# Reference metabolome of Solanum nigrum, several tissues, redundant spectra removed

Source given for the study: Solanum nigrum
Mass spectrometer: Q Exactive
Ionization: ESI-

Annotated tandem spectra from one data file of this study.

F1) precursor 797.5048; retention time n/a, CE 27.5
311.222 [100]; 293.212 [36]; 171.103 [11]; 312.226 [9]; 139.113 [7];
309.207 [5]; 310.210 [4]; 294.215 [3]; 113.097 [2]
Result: Unassigned.

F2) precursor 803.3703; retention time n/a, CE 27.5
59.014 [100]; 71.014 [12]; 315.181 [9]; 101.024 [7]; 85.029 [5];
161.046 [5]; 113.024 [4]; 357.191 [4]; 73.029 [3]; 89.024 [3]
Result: Ion formula C38H59O18-; adduct and structure open. (p = 0.99)

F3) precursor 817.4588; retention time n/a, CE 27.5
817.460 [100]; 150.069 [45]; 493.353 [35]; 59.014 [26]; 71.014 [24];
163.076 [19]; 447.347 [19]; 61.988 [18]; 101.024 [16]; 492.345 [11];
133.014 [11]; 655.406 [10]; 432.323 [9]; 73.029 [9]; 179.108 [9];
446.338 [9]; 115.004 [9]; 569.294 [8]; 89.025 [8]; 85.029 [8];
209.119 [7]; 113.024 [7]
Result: Ion formula C41H69O16-; adduct and structure open. (p = 0.95)

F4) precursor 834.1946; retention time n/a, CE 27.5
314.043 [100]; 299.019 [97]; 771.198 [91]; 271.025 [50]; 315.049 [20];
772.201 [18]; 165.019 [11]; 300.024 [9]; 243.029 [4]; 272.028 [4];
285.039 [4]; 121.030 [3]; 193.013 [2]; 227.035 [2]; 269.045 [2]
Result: Unknown.

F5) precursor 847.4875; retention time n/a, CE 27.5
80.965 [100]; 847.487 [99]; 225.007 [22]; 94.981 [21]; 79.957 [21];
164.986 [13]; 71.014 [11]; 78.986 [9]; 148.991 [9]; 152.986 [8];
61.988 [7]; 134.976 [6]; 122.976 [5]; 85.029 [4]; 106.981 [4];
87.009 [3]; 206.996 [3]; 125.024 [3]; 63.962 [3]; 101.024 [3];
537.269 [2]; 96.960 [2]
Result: Unknown.
